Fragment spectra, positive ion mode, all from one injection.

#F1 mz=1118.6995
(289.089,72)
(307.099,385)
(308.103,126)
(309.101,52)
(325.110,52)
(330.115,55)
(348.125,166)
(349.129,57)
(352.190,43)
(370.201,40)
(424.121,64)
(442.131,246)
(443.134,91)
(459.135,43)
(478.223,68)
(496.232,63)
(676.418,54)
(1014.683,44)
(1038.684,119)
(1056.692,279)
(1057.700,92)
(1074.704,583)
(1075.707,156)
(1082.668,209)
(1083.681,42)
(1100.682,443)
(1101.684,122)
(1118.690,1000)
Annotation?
Not annotated. Observed at 5.0 min.

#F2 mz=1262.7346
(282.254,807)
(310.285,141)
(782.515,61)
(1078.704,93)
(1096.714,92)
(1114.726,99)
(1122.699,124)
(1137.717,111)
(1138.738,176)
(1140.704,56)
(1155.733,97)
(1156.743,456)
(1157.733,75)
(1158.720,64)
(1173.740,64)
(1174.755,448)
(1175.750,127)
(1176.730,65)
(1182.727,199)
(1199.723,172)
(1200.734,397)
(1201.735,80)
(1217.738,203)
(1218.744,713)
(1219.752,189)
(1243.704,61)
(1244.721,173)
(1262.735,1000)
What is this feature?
No annotation. Observed at 5.1 min.

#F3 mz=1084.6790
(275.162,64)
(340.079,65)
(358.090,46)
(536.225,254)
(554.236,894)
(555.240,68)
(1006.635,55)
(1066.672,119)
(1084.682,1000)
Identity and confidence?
No annotation. Observed at 5.1 min.

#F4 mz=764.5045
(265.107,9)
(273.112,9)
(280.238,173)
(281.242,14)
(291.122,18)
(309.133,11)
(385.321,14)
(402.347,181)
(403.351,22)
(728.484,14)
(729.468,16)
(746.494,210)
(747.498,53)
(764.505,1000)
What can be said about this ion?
No annotation. Observed at 5.2 min.

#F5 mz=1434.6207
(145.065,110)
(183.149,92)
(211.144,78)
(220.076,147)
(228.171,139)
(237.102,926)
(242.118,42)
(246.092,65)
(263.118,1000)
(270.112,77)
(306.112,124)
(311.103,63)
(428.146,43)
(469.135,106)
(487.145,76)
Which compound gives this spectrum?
No annotation. Observed at 5.4 min.

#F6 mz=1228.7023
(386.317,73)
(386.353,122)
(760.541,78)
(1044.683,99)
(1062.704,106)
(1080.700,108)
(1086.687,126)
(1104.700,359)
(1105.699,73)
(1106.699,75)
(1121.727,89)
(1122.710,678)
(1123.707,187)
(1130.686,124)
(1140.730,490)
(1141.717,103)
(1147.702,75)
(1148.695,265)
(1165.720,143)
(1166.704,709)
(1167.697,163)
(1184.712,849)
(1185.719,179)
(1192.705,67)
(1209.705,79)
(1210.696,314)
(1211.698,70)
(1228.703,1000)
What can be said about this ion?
No annotation. Observed at 5.5 min.

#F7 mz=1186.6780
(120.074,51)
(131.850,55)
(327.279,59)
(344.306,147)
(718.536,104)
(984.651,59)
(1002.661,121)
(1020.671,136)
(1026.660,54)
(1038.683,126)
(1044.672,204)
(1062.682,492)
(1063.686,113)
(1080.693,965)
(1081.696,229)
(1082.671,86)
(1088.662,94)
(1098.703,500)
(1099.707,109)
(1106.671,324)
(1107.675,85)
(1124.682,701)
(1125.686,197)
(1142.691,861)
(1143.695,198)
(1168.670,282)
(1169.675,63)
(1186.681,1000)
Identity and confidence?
No annotation. Observed at 5.7 min.

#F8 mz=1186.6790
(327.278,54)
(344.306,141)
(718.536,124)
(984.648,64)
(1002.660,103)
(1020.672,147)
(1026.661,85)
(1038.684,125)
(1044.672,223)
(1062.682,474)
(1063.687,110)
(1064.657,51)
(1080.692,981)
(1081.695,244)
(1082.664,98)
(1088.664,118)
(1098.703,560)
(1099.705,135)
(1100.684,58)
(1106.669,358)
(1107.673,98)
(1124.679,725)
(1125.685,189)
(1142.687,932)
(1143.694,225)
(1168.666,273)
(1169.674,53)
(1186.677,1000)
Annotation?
No confident match or formula. Observed at 5.8 min.

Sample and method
Organism or sample type: Streptomyces sp.
Mass spectrometer: Q Exactive
Preparation in this study: Strains grown 14 days at 28 C on solid ISP-2 in 96-deep-well plates, extracted with methanol by sonication, dried, redissolved in 50% methanol. Kinetex C18 UHPLC, Q Exactive, positive mode DDA.
Extract: methanol
Time: 14 days
Method: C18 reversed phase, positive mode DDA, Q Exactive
Medium: ISP-2 agar
Material: culture extract
Dataset: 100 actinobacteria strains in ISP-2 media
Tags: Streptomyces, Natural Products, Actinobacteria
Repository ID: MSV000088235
